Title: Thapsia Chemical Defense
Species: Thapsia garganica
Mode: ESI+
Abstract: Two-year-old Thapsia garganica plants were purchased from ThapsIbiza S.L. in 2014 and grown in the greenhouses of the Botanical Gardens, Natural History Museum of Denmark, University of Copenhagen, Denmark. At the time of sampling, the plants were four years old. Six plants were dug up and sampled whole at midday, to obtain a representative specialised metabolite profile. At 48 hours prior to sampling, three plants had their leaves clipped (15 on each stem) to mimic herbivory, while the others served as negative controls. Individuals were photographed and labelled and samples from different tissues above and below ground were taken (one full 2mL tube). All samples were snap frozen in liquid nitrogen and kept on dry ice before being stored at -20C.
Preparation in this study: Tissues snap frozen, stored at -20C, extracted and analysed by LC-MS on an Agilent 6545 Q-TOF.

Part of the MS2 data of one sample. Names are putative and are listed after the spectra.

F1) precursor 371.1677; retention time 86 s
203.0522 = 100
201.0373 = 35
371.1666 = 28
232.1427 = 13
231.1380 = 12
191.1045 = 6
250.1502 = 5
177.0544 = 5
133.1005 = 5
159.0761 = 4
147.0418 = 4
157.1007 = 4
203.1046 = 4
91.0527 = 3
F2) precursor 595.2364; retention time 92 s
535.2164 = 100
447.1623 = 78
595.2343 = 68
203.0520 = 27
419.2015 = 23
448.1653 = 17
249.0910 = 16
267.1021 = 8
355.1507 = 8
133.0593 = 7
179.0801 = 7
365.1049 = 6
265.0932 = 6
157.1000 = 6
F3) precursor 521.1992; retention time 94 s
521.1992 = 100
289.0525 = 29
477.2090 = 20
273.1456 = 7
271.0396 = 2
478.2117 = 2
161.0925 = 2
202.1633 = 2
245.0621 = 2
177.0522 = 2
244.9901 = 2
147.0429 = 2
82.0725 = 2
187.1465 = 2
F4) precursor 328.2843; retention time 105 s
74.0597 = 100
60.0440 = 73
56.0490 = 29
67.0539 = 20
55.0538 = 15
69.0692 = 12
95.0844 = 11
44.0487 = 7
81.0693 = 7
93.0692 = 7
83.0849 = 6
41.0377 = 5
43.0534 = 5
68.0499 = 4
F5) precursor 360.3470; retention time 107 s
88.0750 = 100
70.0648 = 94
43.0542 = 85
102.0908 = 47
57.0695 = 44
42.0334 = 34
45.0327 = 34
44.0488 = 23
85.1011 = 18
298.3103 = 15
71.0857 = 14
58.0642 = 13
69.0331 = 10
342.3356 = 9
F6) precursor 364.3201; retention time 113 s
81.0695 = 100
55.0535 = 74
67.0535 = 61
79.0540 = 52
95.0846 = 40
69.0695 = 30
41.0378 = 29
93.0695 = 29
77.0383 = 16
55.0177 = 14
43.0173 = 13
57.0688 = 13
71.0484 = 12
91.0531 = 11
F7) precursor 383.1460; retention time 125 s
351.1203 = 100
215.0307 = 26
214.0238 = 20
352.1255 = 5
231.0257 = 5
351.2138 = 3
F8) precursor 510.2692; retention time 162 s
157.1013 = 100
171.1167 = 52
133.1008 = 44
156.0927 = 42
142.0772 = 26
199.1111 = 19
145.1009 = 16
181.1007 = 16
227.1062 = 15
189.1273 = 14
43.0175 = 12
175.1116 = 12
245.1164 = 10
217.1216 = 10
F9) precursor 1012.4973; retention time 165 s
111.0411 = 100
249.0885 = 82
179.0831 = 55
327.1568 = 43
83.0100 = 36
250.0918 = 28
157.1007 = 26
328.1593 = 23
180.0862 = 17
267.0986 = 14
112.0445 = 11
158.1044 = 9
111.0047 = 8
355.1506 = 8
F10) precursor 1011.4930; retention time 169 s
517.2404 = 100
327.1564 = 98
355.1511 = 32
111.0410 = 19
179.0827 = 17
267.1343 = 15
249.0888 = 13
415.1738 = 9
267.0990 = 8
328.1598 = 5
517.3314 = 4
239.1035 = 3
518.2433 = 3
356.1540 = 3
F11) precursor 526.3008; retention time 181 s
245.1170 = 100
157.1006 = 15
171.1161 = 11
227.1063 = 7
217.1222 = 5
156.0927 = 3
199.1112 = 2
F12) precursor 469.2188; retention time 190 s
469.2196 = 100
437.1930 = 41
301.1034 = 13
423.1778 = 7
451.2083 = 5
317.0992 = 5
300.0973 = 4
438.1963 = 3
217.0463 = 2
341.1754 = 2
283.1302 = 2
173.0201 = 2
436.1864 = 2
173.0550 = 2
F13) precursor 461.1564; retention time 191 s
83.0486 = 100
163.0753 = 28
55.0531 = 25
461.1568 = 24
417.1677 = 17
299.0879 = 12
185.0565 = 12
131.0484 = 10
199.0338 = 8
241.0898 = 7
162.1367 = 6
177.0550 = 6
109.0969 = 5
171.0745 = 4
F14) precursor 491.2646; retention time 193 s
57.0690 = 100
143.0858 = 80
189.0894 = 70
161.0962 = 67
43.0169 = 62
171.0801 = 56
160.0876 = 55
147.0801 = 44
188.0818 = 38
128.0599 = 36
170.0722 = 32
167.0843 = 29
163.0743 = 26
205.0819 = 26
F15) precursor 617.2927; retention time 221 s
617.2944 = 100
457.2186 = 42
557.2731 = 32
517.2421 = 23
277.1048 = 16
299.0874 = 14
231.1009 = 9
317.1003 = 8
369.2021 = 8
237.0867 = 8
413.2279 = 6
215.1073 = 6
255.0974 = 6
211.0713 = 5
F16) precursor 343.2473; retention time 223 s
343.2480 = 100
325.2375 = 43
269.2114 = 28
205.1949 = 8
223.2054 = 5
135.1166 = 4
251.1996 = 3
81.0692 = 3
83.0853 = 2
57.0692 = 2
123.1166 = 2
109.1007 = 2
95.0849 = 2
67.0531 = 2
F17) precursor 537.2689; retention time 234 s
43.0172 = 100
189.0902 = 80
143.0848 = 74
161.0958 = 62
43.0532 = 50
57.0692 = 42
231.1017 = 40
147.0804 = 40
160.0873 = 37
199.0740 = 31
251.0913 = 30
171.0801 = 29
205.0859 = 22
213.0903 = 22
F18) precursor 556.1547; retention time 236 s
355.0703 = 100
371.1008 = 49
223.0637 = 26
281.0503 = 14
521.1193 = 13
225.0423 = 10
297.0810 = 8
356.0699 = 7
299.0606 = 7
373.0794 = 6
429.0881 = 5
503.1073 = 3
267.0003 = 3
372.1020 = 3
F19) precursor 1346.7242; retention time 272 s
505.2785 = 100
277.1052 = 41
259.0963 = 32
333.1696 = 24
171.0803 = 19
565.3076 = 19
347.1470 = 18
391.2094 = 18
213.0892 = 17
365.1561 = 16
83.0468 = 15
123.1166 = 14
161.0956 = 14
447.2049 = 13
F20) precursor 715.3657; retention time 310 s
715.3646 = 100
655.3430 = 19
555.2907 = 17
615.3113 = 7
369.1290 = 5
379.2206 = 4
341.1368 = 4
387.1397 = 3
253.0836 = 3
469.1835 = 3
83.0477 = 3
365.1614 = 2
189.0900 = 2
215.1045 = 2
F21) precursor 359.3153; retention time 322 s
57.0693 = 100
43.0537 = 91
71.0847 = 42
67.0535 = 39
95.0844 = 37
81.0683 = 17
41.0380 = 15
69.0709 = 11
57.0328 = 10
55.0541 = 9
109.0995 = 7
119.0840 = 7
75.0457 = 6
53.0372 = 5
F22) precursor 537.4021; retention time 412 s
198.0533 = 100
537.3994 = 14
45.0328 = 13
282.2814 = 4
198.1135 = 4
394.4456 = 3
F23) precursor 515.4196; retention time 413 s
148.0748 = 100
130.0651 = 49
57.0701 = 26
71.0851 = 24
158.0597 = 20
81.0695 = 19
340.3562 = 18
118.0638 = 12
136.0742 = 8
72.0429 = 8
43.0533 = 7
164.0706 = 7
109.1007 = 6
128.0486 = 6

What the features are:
F1 (371.1677): C16H28NaO8+; most likely C16H28O8 as [M+Na]+. No structure assigned.
Assigned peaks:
- 133.1005 C10H13+
- 147.0418 C7H8NaO2+
- 177.0544 C10H9O3+
- 191.1045 C10H16NaO2+
- 203.0522 C6H12NaO6+
- 231.1380 C15H19O2+
- 371.1666 C16H28NaO8+ (precursor)
F2 (595.2364): C27H40NaO13+; most likely C27H40O13 as [M+Na]+. No structure assigned. Class: Prenol lipids.
Assigned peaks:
- 157.1000 C12H13+
- 203.0520 C6H12NaO6+
- 249.0910 C17H13O2+
- 267.1021 C17H15O3+
- 355.1507 C19H24NaO5+
- 419.2015 C21H32NaO7+
- 447.1623 C21H28NaO9+
- 595.2343 C27H40NaO13+ (precursor)
F3 (521.1992): C24H34NaO11+; most likely C24H34O11 as [M+Na]+. No structure assigned.
Assigned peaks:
- 147.0429 C9H7O2+
- 161.0925 C9H14NaO+
- 177.0522 C8H10NaO3+
- 244.9901 C6H6NaO9+
- 245.0621 C8H14NaO7+
- 477.2090 C23H34NaO9+ loss of CO2
- 521.1992 C24H34NaO11+ (precursor)
F4 (328.2843): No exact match. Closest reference: 3-hydroxyhexadecanoyl serine, CCCCCCCCCCCCCC(O)CC(=O)NC(CO)C(=O)O ([M+H]+ 360.2744), shifted by -31.9898 (-O2). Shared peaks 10, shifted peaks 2. Ion C19H38NO3+, neutral C19H37NO3. Treat the relationship as a lead only.
Assigned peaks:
- 55.0538 C4H7+
- 56.0490 C3H6N+
- 60.0440 C2H6NO+
- 67.0539 C5H7+
- 69.0692 C5H9+
- 74.0597 C3H8NO+
- 81.0693 C6H9+
- 83.0849 C6H11+
- 93.0692 C7H9+
- 95.0844 C7H11+
F5 (360.3470): Ion formula C21H46NO3+; adduct and structure open.
Assigned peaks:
- 42.0334 C2H4N+
- 43.0542 C3H7+
- 44.0488 C2H6N+
- 45.0327 C2H5O+
- 57.0695 C4H9+
- 58.0642 C3H8N+
- 69.0331 C4H5O+
- 70.0648 C4H8N+
- 71.0857 C5H11+
- 85.1011 C6H13+
- 88.0750 C4H10NO+
- 102.0908 C5H12NO+
- 298.3103 C19H40NO+ loss of C2H6O2
- 342.3356 C21H44NO2+ loss of H2O
Structure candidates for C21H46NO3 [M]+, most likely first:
- CCCCCCCCCCCCCCC[N+](CCO)(CCO)CCO (in silico): 0.15
- none of these: 0.85
F6 (364.3201): C23H42NO2+; most likely C23H42NO2 as [M]+. No structure assigned.
Assigned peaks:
- 41.0378 C3H5+
- 43.0173 C2H3O+
- 55.0177 C3H3O+
- 55.0535 C4H7+
- 57.0688 C4H9+
- 67.0535 C5H7+
- 69.0695 C5H9+
- 71.0484 C4H7O+
- 77.0383 C6H5+
- 79.0540 C6H7+
- 81.0695 C6H9+
- 91.0531 C7H7+
- 93.0695 C7H9+
- 95.0846 C7H11+
F7 (383.1460): C20H24NaO6+; most likely C20H24O6 as [M+Na]+. No structure assigned.
Assigned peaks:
- 215.0307 C10H8NaO4+
- 231.0257 C10H8NaO5+
- 351.1203 C19H20NaO5+ loss of CH4O
F8 (510.2692): C26H40NO9+; most likely C26H36O9 as [M+NH4]+. No structure assigned.
Assigned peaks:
- 43.0175 C2H3O+
- 133.1008 C10H13+
- 142.0772 C11H10+•
- 145.1009 C11H13+
- 156.0927 C12H12+•
- 157.1013 C12H13+
- 171.1167 C13H15+
- 175.1116 C12H15O+
- 181.1007 C14H13+
- 189.1273 C13H17O+
- 199.1111 C14H15O+
- 217.1216 C14H17O2+
- 227.1062 C15H15O2+
- 245.1164 C15H17O3+
F9 (1012.4973): Unknown.
F10 (1011.4930): No annotation.
F11 (526.3008): C27H44NO9+; most likely C27H40O9 as [M+NH4]+. No structure assigned.
Assigned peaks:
- 157.1006 C12H13+
- 171.1161 C13H15+
- 217.1222 C14H17O2+
- 227.1063 C15H15O2+
- 245.1170 C15H17O3+
Structure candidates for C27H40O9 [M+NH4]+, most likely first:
- CCC(C)C(=O)OC1C=C(C)C2C3OC(=O)C(C)(O)C3C(OC(=O)C(C)CC)CC(C)(OC(C)=O)C12 (in silico): 0.10
- none of these: 0.90
F12 (469.2188): C25H34NaO7+; most likely C25H34O7 as [M+Na]+. No structure assigned.
Assigned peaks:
- 173.0201 C8H6NaO3+
- 217.0463 C10H10NaO4+
- 301.1034 C15H18NaO5+
- 341.1754 C21H25O4+
- 423.1778 C23H28NaO6+ loss of C2H6O
- 437.1930 C24H30NaO6+ loss of CH4O
- 451.2083 C25H32NaO6+ loss of H2O
- 469.2196 C25H34NaO7+ (precursor)
Structure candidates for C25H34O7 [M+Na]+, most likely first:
- Atranone U, COC1(C)OC2C(C)=CCC3=C(C(C)C)C(O)C(=O)OC3(C)CCC(C)=C3OC(=O)C1C32: 0.06
- COCOc1cc(O)cc2c1C(=O)OC(C)C(C)C=CC(C)C1OC(C)(C)OC1CC=C2: 0.04
- none of these: 0.90
F13 (461.1564): C25H26NaO7+; most likely C25H26O7 as [M+Na]+. No structure assigned.
Assigned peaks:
- 55.0531 C4H7+
- 83.0486 C5H7O+
- 131.0484 C9H7O+
- 163.0753 C10H11O2+
- 177.0550 C10H9O3+
- 185.0565 C10H10NaO2+
- 299.0879 C15H16NaO5+
- 417.1677 C24H26NaO5+ loss of CO2
- 461.1568 C25H26NaO7+ (precursor)
F14 (491.2646): Ion formula C27H39O8+; adduct and structure open.
Assigned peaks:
- 43.0169 C2H3O+
- 57.0690 C4H9+
- 143.0858 C11H11+
- 147.0801 C10H11O+
- 160.0876 C11H12O+•
- 161.0962 C11H13O+
- 163.0743 C10H11O2+
- 167.0843 C13H11+
- 170.0722 C12H10O+•
- 171.0801 C12H11O+
- 188.0818 C12H12O2+•
- 189.0894 C12H13O2+
F15 (617.2927): C31H46NaO11+; most likely C31H46O11 as [M+Na]+. No structure assigned. Class: Carboxylic acids and derivatives.
Assigned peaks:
- 211.0713 C12H12NaO2+
- 215.1073 C14H15O2+
- 231.1009 C14H15O3+
- 237.0867 C14H14NaO2+
- 255.0974 C14H16NaO3+
- 299.0874 C15H16NaO5+
- 617.2944 C31H46NaO11+ (precursor)
Structure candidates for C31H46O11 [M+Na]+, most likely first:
- CC=C(C)C(=O)OC1C(C)=C2C(C1OC(=O)CCCCC(C)CC)C(C)(OC(C)=O)CC(O)C1(O)C2OC(=O)C1(C)O (in silico): 0.06
- CCC(C)CCCCC(=O)OC1C(O)C(C)=C2C1C(C)(OC(C)=O)CC(OC(=O)C=C(C)C)C1(O)C2OC(=O)C1(C)O (in silico): 0.05
- none of these: 0.89
F16 (343.2473): C19H35O5+; most likely C19H34O5 as [M+H]+. No structure assigned.
Assigned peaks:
- 57.0692 C4H9+
- 81.0692 C6H9+
- 83.0853 C6H11+
- 109.1007 C8H13+
- 123.1166 C9H15+
- 135.1166 C10H15+
- 205.1949 C15H25+
- 223.2054 C15H27O+
- 251.1996 C16H27O2+ loss of C3H8O3
- 269.2114 C16H29O3+ loss of C3H6O2
- 325.2375 C19H33O4+ loss of H2O
- 343.2480 C19H35O5+ (precursor)
Structure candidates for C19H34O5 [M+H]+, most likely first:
- 2-(hydroxymethyl)-1,4-dioxacycloicosane-5,20-dione, O=C1CCCCCCCCCCCCCCC(=O)OC(CO)CO1: 0.15
- 3-hydroxy-1,5-dioxacyclohenicosane-6,21-dione, O=C1CCCCCCCCCCCCCCC(=O)OCC(O)CO1: 0.05
- none of these: 0.80
F17 (537.2689): Ion formula C28H41O10+; adduct and structure open.
Assigned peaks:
- 43.0172 C2H3O+
- 43.0532 C3H7+
- 57.0692 C4H9+
- 143.0848 C11H11+
- 147.0804 C10H11O+
- 160.0873 C11H12O+•
- 161.0958 C11H13O+
- 171.0801 C12H11O+
- 189.0902 C12H13O2+
- 199.0740 C13H11O2+
- 205.0859 C12H13O3+
- 213.0903 C14H13O2+
- 231.1017 C14H15O3+
- 251.0913 C13H15O5+
F18 (556.1547): Unassigned.
F19 (1346.7242): C70H108NO24+; most likely C35H52O12 as [2M+NH4]+. No structure assigned. Class: Carboxylic acids and derivatives. This ion alone may not settle the call.
Assigned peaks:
- 123.1166 C9H15+
- 161.0956 C11H13O+
- 171.0803 C12H11O+
- 213.0892 C14H13O2+
- 259.0963 C15H15O4+
- 277.1052 C15H17O5+
- 333.1696 C19H25O5+
- 347.1470 C19H23O6+
- 365.1561 C19H25O7+
- 391.2094 C22H31O6+
- 447.2049 C17H35O13+
- 505.2785 C28H41O8+
F20 (715.3657): C37H56NaO12+; most likely C37H56O12 as [M+Na]+. No structure assigned.
Assigned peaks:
- 83.0477 C5H7O+
- 189.0900 C12H13O2+
- 369.1290 C19H22NaO6+
- 379.2206 C23H32NaO3+
- 469.1835 C24H30NaO8+
- 655.3430 C35H52NaO10+ loss of C2H4O2
- 715.3646 C37H56NaO12+ (precursor)
F21 (359.3153): C21H43O4+; most likely C21H42O4 as [M+H]+. No structure assigned. Class: Glycerolipids.
Assigned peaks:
- 41.0380 C3H5+
- 43.0537 C3H7+
- 55.0541 C4H7+
- 57.0328 C3H5O+
- 57.0693 C4H9+
- 67.0535 C5H7+
- 71.0847 C5H11+
- 95.0844 C7H11+
- 119.0840 C9H11+
F22 (537.4021): C32H54N2NaO3+; most likely C32H54N2O3 as [M+Na]+. No structure assigned. This ion alone may not settle the call.
Assigned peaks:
- 45.0328 C2H5O+
- 537.3994 C32H54N2NaO3+ (precursor)
F23 (515.4196): C32H55N2O3+; most likely C32H54N2O3 as [M+H]+. No structure assigned.
Assigned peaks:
- 43.0533 C3H7+
- 57.0701 C4H9+
- 71.0851 C5H11+
- 81.0695 C6H9+
- 109.1007 C8H13+
- 118.0638 C8H8N+
- 128.0486 C9H6N+
- 130.0651 C9H8N+
- 136.0742 C8H10NO+
- 148.0748 C9H10NO+
- 158.0597 C10H8NO+
- 164.0706 C9H10NO2+
- 340.3562 C22H46NO+
